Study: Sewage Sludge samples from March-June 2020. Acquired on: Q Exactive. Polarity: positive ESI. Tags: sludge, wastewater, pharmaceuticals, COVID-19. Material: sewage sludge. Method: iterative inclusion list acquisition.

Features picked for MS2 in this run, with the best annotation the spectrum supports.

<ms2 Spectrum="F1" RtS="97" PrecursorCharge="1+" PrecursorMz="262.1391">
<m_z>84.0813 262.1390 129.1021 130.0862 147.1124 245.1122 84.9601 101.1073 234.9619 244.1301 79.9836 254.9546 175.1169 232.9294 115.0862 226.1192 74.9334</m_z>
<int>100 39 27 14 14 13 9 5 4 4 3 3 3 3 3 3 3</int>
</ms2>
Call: C10H20N3O5+; most likely C10H19N3O5 as [M+H]+. No structure assigned. Estimated probability 0.97.
Possible structures for C10H19N3O5 [M+H]+ (probability): 48% Aspartylysine, NCCCCC(NC(=O)CC(N)C(=O)O)C(=O)O; 3% Alpha-Aspartyl-lysine, NCCCCC(NC(=O)C(N)CC(=O)O)C(=O)O; 49% other
Fragment ions: 84.0813: C5H10N+; 101.1073: C5H13N2+; 129.1021: C6H13N2O+; 130.0862: C6H12NO2+; 147.1124: C6H15N2O2+; 262.1390: precursor

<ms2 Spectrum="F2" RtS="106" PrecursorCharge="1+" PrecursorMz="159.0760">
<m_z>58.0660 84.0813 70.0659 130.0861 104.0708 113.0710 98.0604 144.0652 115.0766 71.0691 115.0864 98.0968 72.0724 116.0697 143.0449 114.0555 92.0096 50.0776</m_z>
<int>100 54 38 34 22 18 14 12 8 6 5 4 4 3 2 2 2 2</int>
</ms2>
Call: Composition C6H11N2O3+; not identified further. Estimated probability 0.99.
Fragment ions: 58.0660: C3H8N+; 70.0659: C4H8N+; 84.0813: C5H10N+; 98.0604: C5H8NO+; 104.0708: C4H10NO2+; 113.0710: C5H9N2O+; 115.0864: C5H11N2O+

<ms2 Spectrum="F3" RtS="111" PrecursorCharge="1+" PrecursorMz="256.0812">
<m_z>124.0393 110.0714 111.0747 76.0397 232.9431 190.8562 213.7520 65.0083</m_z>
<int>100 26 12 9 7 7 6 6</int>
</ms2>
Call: Composition C11H14NO6+; not identified further. Estimated probability 0.93.
Possible structures for C11H13NO6 [M+H]+ (probability): 47% ribosylnicotinic acid, O=C([O-])c1ccc[n+](C2OC(CO)C(O)C2O)c1; 14% O=C(OC1OC(CO)C(O)C1O)c1cccnc1; 7% O=C(OCC1OC(O)C(O)C1O)c1cccnc1; 4% O=C(OC1OC(CO)C(O)C1O)c1ccncc1; 28% other
Fragment ions: 76.0397: C2H6NO2+; 124.0393: C6H6NO2+

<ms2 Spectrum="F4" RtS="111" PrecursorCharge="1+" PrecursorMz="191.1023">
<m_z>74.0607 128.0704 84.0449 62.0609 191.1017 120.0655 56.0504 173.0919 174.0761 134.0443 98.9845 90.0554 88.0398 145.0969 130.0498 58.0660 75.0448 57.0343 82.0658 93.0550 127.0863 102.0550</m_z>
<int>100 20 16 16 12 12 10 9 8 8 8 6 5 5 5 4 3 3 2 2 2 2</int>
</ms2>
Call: C7H15N2O4+; most likely C7H14N2O4 as [M+H]+. No structure assigned. Estimated probability 0.93.
Fragment ions: 56.0504: C3H6N+; 62.0609: C2H8NO+; 74.0607: C3H8NO+; 84.0449: C4H6NO+; 88.0398: C3H6NO2+; 90.0554: C3H8NO2+; 120.0655: C4H10NO3+; 128.0704: C6H10NO2+; 130.0498: C5H8NO3+; 134.0443: C4H8NO4+; 145.0969: C6H13N2O2+; 173.0919: C7H13N2O3+; 174.0761: C7H12NO4+; 191.1017: precursor

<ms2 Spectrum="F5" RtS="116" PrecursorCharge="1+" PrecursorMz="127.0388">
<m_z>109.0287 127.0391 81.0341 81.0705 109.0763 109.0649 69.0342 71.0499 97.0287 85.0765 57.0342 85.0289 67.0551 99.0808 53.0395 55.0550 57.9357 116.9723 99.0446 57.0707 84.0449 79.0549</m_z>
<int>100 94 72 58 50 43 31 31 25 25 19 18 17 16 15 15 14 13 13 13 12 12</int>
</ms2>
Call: Composition C6H7O3+; not identified further. Estimated probability 1.00.
Fragment ions: 53.0395: C4H5+; 55.0550: C4H7+; 57.0342: C3H5O+; 69.0342: C4H5O+; 71.0499: C4H7O+; 81.0341: C5H5O+; 85.0289: C4H5O2+; 97.0287: C5H5O2+; 99.0446: C5H7O2+; 109.0287: C6H5O2+; 127.0391: precursor

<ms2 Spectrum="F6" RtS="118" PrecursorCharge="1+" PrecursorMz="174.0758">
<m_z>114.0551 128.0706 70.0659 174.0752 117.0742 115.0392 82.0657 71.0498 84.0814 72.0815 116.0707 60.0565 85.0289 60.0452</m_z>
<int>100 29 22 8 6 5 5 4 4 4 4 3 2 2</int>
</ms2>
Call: C7H12NO4+; most likely C7H11NO4 as [M+H]+. No structure assigned. Estimated probability 0.85.
Fragment ions: 70.0659: C4H8N+; 71.0498: C4H7O+; 72.0815: C4H10N+; 82.0657: C5H8N+; 84.0814: C5H10N+; 114.0551: C5H8NO2+; 115.0392: C5H7O3+; 128.0706: C6H10NO2+; 174.0752: precursor

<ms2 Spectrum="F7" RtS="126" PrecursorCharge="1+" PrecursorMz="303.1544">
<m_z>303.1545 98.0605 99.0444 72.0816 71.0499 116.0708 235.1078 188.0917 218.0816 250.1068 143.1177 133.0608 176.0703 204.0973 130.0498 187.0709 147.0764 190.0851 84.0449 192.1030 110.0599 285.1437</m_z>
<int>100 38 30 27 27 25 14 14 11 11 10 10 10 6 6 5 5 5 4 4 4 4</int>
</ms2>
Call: Composition C13H23N2O6+; not identified further. Estimated probability 0.96.
Possible structures for C13H22N2O6 [M+H]+ (probability): 18% Mycosporine glutaminol, COC1=C(NC(CO)CCC(N)=O)CC(O)(CO)CC1=O; 82% other
Fragment ions: 71.0499: C4H7O+; 72.0816: C4H10N+; 84.0449: C4H6NO+; 98.0605: C5H8NO+; 99.0444: C5H7O2+; 110.0599: C6H8NO+; 116.0708: C5H10NO2+; 130.0498: C5H8NO3+; 133.0608: C4H9N2O3+; 143.1177: C7H15N2O+; 147.0764: C5H11N2O3+; 176.0703: C10H10NO2+; 187.0709: C7H11N2O4+; 188.0917: C8H14NO4+; 192.1030: C11H14NO2+; 218.0816: C12H12NO3+; 235.1078: C12H15N2O3+; 303.1545: precursor

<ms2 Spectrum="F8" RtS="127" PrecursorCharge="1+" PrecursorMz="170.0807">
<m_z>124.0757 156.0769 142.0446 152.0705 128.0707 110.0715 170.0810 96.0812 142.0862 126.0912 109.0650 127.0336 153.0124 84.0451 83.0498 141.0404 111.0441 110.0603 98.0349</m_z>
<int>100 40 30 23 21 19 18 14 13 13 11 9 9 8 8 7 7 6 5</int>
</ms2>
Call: Composition C8H12NO3+; not identified further. Estimated probability 1.00.
Fragment ions: 83.0498: C5H7O+; 84.0451: C4H6NO+; 96.0812: C6H10N+; 109.0650: C7H9O+; 110.0603: C6H8NO+; 111.0441: C6H7O2+; 124.0757: C7H10NO+; 126.0912: C7H12NO+; 128.0707: C6H10NO2+; 142.0862: C7H12NO2+; 152.0705: C8H10NO2+; 170.0810: precursor

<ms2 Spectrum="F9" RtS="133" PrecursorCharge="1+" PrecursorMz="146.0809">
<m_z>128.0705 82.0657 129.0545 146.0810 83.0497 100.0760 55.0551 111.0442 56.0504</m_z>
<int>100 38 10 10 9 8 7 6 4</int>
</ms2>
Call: C6H12NO3+; most likely C6H11NO3 as [M+H]+. No structure assigned. Estimated probability 0.84.
Possible structures for C6H11NO3 [M+H]+ (probability): 10% 5-oxo-norleucine, CC(=O)CCC(N)C(=O)O; 5% Allysine, NC(CCCC=O)C(=O)O; 85% other
Fragment ions: 55.0551: C4H7+; 82.0657: C5H8N+; 83.0497: C5H7O+; 100.0760: C5H10NO+; 111.0442: C6H7O2+; 128.0705: C6H10NO2+; 129.0545: C6H9O3+; 146.0810: precursor

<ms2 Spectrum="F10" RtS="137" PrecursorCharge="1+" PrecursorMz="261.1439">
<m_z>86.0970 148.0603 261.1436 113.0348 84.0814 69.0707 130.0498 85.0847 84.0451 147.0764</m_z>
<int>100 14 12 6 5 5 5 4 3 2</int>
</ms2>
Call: Level 2: Leu-Glu | C11H20N2O5 | [M+H]+ | CC(C)CC(N)C(=O)NC(CCC(=O)O)C(=O)O Ambiguous: Isoleucylglutamate (CCC(C)C(N)C(=O)NC(CCC(=O)O)C(=O)O) fits too.
Fragment ions: 69.0707: C5H9+; 84.0451: C4H6NO+; 84.0814: C5H10N+; 86.0970: C5H12N+; 130.0498: C5H8NO3+; 147.0764: C5H11N2O3+; 148.0603: C5H10NO4+; 261.1436: precursor

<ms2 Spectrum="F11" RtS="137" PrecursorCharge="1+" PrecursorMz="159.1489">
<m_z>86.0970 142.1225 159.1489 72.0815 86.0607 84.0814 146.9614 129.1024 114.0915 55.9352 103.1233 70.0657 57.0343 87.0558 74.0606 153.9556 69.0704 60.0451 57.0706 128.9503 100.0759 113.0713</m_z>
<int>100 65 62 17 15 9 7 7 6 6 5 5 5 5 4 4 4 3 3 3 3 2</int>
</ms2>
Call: C8H18N2O, [M+H]+: C3:0 Cadaverine or an isomer (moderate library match). CCC(=O)NCCCCCN Ambiguous: putrescine-C4:0 (CCCC(=O)NCCCCN) fits too.
Fragment ions: 57.0343: C3H5O+; 69.0704: C5H9+; 70.0657: C4H8N+; 72.0815: C4H10N+; 74.0606: C3H8NO+; 84.0814: C5H10N+; 86.0607: C4H8NO+; 86.0970: C5H12N+; 100.0759: C5H10NO+; 103.1233: C5H15N2+; 114.0915: C6H12NO+; 142.1225: C8H16NO+; 159.1489: precursor

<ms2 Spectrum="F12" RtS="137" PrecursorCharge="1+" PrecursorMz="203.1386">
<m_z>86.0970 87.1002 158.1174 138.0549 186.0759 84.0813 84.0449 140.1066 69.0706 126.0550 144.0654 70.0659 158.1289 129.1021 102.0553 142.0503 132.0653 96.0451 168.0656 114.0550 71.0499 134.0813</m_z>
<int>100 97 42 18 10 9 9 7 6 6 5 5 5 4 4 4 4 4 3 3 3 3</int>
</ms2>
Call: C9H19N2O3+; most likely C9H18N2O3 as [M+H]+. No structure assigned. Estimated probability 0.93.
Possible structures for C9H18N2O3 [M+H]+ (probability): 21% Leu-ala, CC(C)CC(N)C(=O)NC(C)C(=O)O; 6% H-ile-ala-oh, CCC(C)C(N)C(=O)NC(C)C(=O)O; 73% other
Fragment ions: 69.0706: C5H9+; 70.0659: C4H8N+; 84.0449: C4H6NO+; 84.0813: C5H10N+; 86.0970: C5H12N+; 126.0550: C6H8NO2+; 129.1021: C6H13N2O+; 140.1066: C8H14NO+; 144.0654: C6H10NO3+; 158.1174: C8H16NO2+

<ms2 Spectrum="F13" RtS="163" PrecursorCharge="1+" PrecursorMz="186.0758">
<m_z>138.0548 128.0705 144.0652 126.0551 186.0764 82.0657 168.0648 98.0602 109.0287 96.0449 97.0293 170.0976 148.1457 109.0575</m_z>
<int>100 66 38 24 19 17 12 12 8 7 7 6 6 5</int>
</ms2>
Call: Composition C8H12NO4+; not identified further. Estimated probability 1.00.
Fragment ions: 82.0657: C5H8N+; 96.0449: C5H6NO+; 97.0293: C5H5O2+; 98.0602: C5H8NO+; 109.0287: C6H5O2+; 126.0551: C6H8NO2+; 128.0705: C6H10NO2+; 138.0548: C7H8NO2+; 144.0652: C6H10NO3+; 186.0764: precursor

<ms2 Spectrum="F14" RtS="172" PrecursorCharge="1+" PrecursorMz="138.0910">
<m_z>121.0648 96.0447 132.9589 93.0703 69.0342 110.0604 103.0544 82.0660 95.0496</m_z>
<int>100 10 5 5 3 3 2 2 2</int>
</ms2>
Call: C8H11NO, seen as [M+H]+. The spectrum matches Tyramine, NCCc1ccc(O)cc1 (MSI level 2). Ambiguous: m-Tyramine (NCCc1cccc(O)c1) fits too.
Fragment ions: 93.0703: C7H9+; 95.0496: C6H7O+; 103.0544: C8H7+; 121.0648: C8H9O+

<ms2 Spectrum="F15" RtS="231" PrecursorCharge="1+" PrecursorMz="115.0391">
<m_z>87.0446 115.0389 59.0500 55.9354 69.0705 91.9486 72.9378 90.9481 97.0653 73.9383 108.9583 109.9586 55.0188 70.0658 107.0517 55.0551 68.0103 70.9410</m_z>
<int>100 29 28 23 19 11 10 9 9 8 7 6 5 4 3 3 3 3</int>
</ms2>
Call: Composition C5H7O3+; not identified further. May be an in-source fragment. Estimated probability 1.00.
Fragment ions: 55.0188: C3H3O+; 59.0500: C3H7O+; 87.0446: C4H7O2+; 115.0389: precursor

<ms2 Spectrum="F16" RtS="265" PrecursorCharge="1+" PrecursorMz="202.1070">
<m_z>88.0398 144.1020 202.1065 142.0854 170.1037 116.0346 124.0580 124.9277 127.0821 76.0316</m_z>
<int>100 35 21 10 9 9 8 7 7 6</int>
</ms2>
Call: Composition C9H16NO4+; not identified further. Estimated probability 1.00.
Fragment ions: 88.0398: C3H6NO2+; 116.0346: C4H6NO3+; 144.1020: C7H14NO2+; 202.1065: precursor

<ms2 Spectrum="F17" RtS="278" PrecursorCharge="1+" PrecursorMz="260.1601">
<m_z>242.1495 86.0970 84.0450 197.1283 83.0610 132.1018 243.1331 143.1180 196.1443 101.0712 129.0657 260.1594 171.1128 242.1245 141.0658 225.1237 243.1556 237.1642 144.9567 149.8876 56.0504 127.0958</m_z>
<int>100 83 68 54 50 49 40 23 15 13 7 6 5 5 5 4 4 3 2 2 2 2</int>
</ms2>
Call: C11H22N3O4+; most likely C11H21N3O4 as [M+H]+. No structure assigned. Likely class: Carboxylic acids and derivatives. Estimated probability 0.99.
Possible structures for C11H21N3O4 [M+H]+ (probability): 10% Gln-Ile, CCC(C)C(NC(=O)C(N)CCC(N)=O)C(=O)O; 6% Gln-Leu, CC(C)CC(NC(=O)C(N)CCC(N)=O)C(=O)O; 84% other
Fragment ions: 83.0610: C4H7N2+; 84.0450: C4H6NO+; 86.0970: C5H12N+; 101.0712: C4H9N2O+; 129.0657: C5H9N2O2+; 132.1018: C6H14NO2+; 141.0658: C6H9N2O2+; 143.1180: C7H15N2O+; 171.1128: C8H15N2O2+; 196.1443: C10H18N3O+; 197.1283: C10H17N2O2+; 225.1237: C11H17N2O3+; 242.1495: C11H20N3O3+; 260.1594: precursor

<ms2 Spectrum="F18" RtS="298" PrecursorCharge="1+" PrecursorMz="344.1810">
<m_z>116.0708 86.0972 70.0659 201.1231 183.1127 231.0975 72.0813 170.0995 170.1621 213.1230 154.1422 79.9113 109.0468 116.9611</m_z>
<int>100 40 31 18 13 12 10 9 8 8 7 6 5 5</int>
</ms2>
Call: C15H26N3O6+; most likely C15H25N3O6 as [M+H]+. No structure assigned. Likely class: Polypeptides. Estimated probability 0.95.
Possible structures for C15H25N3O6 [M+H]+ (probability): 49% Ile-Asp-Pro, CCC(C)C(N)C(=O)NC(CC(=O)O)C(=O)N1CCCC1C(=O)O; 11% Leu-Asp-Pro, CC(C)CC(N)C(=O)NC(CC(=O)O)C(=O)N1CCCC1C(=O)O; 40% other
Fragment ions: 70.0659: C4H8N+; 72.0813: C4H10N+; 86.0972: C5H12N+; 116.0708: C5H10NO2+; 183.1127: C9H15N2O2+; 201.1231: C9H17N2O3+; 213.1230: C10H17N2O3+; 231.0975: C9H15N2O5+

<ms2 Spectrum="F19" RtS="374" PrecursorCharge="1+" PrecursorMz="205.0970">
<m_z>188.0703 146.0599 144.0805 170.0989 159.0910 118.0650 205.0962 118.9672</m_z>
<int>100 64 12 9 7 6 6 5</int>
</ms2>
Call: Level 2: Tryptophan | C11H12N2O2 | [M+H]+ | NC(Cc1c[nH]c2ccccc12)C(=O)O Ambiguous: O=C(O)CNCc1c[nH]c2ccccc12 fits too.
Fragment ions: 118.0650: C8H8N+; 144.0805: C10H10N+; 146.0599: C9H8NO+; 159.0910: C10H11N2+; 188.0703: C11H10NO2+; 205.0962: precursor

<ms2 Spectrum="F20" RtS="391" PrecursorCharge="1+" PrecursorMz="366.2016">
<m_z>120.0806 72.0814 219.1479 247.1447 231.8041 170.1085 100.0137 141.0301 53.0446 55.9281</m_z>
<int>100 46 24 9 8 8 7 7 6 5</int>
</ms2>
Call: C18H28N3O5+; most likely C18H27N3O5 as [M+H]+. No structure assigned. Estimated probability 0.98.
Possible structures for C18H27N3O5 [M+H]+ (probability): 21% Phe-Val-Thr, CC(C)C(NC(=O)C(N)Cc1ccccc1)C(=O)NC(C(=O)O)C(C)O; 6% Val-Phe-Thr, CC(C)C(N)C(=O)NC(Cc1ccccc1)C(=O)NC(C(=O)O)C(C)O; 73% other
Fragment ions: 72.0814: C4H10N+; 120.0806: C8H10N+; 141.0301: C5H5N2O3+; 247.1447: C14H19N2O2+

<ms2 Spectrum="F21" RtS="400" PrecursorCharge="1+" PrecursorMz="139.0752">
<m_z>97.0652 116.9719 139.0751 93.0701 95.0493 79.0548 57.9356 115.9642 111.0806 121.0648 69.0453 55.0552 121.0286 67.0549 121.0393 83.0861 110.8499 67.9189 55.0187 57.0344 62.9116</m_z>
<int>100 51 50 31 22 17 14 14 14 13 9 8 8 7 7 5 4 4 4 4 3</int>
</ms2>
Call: Composition C8H11O2+; not identified further. Estimated probability 1.00.
Fragment ions: 55.0187: C3H3O+; 55.0552: C4H7+; 67.0549: C5H7+; 79.0548: C6H7+; 83.0861: C6H11+; 93.0701: C7H9+; 95.0493: C6H7O+; 97.0652: C6H9O+; 111.0806: C7H11O+; 121.0648: C8H9O+; 139.0751: precursor

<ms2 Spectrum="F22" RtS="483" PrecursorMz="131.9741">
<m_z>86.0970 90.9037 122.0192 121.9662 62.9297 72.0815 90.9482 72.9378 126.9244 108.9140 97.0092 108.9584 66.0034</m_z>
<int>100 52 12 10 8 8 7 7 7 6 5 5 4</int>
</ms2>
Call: No confident match or formula.

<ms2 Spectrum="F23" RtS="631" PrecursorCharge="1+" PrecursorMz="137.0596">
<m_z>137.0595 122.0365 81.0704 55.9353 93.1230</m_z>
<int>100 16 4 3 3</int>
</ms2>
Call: Composition C8H9O2+; not identified further. Estimated probability 0.98.
Possible structures (probability): 6% Syringol, COc1cccc(OC)c1O as [M+H-H2O]+; 3% Phenylacetic acid, O=C(O)Cc1ccccc1 as [M+H]+; 3% 2-(hydroxymethyl)-6-methoxyphenol, COc1cccc(CO)c1O as [M+H-H2O]+; 3% 2-Methoxytropone, COc1cccccc1=O as [M+H]+; 85% other
Fragment ions: 81.0704: C6H9+; 122.0365: C7H6O2+•; 137.0595: precursor

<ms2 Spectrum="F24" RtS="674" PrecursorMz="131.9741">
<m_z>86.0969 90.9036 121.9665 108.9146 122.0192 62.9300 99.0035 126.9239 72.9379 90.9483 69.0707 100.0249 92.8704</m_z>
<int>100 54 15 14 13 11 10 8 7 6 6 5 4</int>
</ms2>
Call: No confident match or formula.

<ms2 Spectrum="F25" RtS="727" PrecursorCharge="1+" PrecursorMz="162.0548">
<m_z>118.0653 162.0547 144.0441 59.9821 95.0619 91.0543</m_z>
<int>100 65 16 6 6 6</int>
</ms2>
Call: C9H8NO2+; most likely C9H7NO2 as [M+H]+. No structure assigned. Estimated probability 0.99.
Possible structures for C9H7NO2 [M+H]+ (probability): 32% Indole-3-carboxylic acid, O=C(O)c1c[nH]c2ccccc12; 7% Indole-5-carboxylic acid, O=C(O)c1ccc2[nH]ccc2c1; 61% other
Fragment ions: 91.0543: C7H7+; 118.0653: C8H8N+; 144.0441: C9H6NO+; 162.0547: precursor
